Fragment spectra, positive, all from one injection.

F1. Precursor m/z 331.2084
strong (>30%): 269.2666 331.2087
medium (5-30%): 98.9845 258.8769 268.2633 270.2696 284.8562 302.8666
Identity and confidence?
Not annotated. RT = 2212 s

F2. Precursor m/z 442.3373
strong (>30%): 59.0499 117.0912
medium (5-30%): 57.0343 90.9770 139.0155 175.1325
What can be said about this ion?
PPG (7), CC(O)COC(C)COC(C)COC(C)COC(C)COC(C)COC(C)CO or a close isomer (C21H44O8, [M+NH4]+). Class: Organooxygen compounds. RT = 2218 s.
Structure candidates for C21H44O8 [M+NH4]+, most likely first: PPG (7), CC(O)COC(C)COC(C)COC(C)COC(C)COC(C)COC(C)CO: 0.34; CC(O)COCC(C)OCC(C)OCC(C)OCC(C)OCC(C)OCC(C)O: 0.06; not listed: 0.60
Assigned peaks: m/z 175.1325 C9H19O3+; m/z 117.0912 C6H13O2+; m/z 59.0499 C3H7O+; m/z 57.0343 C3H5O+

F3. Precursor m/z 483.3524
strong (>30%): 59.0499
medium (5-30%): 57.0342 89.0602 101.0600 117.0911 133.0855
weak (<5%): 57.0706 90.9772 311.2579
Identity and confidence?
PPG (8), CC(O)COC(C)COC(C)COC(C)COC(C)COC(C)COC(C)COC(C)CO or a close isomer (C24H50O9, [M+H]+). Class: Organooxygen compounds. RT = 2228 s.
Structure candidates for C24H50O9 [M+H]+, most likely first: PPG (8), CC(O)COC(C)COC(C)COC(C)COC(C)COC(C)COC(C)COC(C)CO: 0.43; not listed: 0.57
Assigned peaks: m/z 133.0855 C6H13O3+; m/z 117.0911 C6H13O2+; m/z 101.0600 C5H9O2+; m/z 89.0602 C4H9O2+; m/z 59.0499 C3H7O+; m/z 57.0706 C4H9+; m/z 57.0342 C3H5O+

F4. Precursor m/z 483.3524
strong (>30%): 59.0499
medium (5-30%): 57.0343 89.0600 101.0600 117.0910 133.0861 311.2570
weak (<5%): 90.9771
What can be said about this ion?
PPG (8), CC(O)COC(C)COC(C)COC(C)COC(C)COC(C)COC(C)COC(C)CO or a close isomer (C24H50O9, [M+H]+). Class: Organooxygen compounds. RT = 2234 s.
Structure candidates for C24H50O9 [M+H]+, most likely first: PPG (8), CC(O)COC(C)COC(C)COC(C)COC(C)COC(C)COC(C)COC(C)CO: 0.43; not listed: 0.57
Assigned peaks: m/z 133.0861 C6H13O3+; m/z 117.0910 C6H13O2+; m/z 101.0600 C5H9O2+; m/z 89.0600 C4H9O2+; m/z 59.0499 C3H7O+; m/z 57.0343 C3H5O+

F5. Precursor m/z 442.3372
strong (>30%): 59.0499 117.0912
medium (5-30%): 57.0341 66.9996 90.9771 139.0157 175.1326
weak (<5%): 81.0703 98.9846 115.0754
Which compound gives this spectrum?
PPG (7), CC(O)COC(C)COC(C)COC(C)COC(C)COC(C)COC(C)CO or a close isomer (C21H44O8, [M+NH4]+). Class: Organooxygen compounds. RT = 2236 s.
Structure candidates for C21H44O8 [M+NH4]+, most likely first: PPG (7), CC(O)COC(C)COC(C)COC(C)COC(C)COC(C)COC(C)CO: 0.34; CC(O)COCC(C)OCC(C)OCC(C)OCC(C)OCC(C)OCC(C)O: 0.06; not listed: 0.60
Assigned peaks: m/z 175.1326 C9H19O3+; m/z 117.0912 C6H13O2+; m/z 115.0754 C6H11O2+; m/z 81.0703 C6H9+; m/z 59.0499 C3H7O+; m/z 57.0341 C3H5O+

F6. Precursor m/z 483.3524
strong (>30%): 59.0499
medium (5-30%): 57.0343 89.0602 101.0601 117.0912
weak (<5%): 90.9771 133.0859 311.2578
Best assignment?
PPG (8), CC(O)COC(C)COC(C)COC(C)COC(C)COC(C)COC(C)COC(C)CO or a close isomer (C24H50O9, [M+H]+). Class: Organooxygen compounds. RT = 2240 s.
Structure candidates for C24H50O9 [M+H]+, most likely first: PPG (8), CC(O)COC(C)COC(C)COC(C)COC(C)COC(C)COC(C)COC(C)CO: 0.43; not listed: 0.57
Assigned peaks: m/z 133.0859 C6H13O3+; m/z 117.0912 C6H13O2+; m/z 101.0601 C5H9O2+; m/z 89.0602 C4H9O2+; m/z 59.0499 C3H7O+; m/z 57.0343 C3H5O+

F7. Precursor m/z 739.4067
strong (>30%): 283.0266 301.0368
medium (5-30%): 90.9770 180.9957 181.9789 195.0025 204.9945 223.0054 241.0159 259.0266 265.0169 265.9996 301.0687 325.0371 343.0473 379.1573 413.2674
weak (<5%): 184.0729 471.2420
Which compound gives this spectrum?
No confident match or formula. RT = 2244 s

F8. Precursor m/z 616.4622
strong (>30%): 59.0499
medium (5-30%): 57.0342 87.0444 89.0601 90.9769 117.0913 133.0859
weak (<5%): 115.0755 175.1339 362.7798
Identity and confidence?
PPG (10), CC(O)COC(C)COC(C)COC(C)COC(C)COC(C)COC(C)COC(C)COC(C)COC(C)CO or a close isomer (C30H62O11, [M+NH4]+). Class: Organooxygen compounds. RT = 2246 s.
Structure candidates for C30H62O11 [M+NH4]+, most likely first: PPG (10), CC(O)COC(C)COC(C)COC(C)COC(C)COC(C)COC(C)COC(C)COC(C)COC(C)CO: 0.29; not listed: 0.71
Assigned peaks: m/z 175.1339 C9H19O3+; m/z 133.0859 C6H13O3+; m/z 117.0913 C6H13O2+; m/z 115.0755 C6H11O2+; m/z 89.0601 C4H9O2+; m/z 87.0444 C4H7O2+; m/z 59.0499 C3H7O+; m/z 57.0342 C3H5O+

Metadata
Organism: Bathymodiolus gladius
Instrument: Q Exactive
Preparation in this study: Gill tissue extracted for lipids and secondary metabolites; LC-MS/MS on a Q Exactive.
Sample: material: gill tissue
Study: Bathymodiolus comp
Keywords: metabolomics
MassIVE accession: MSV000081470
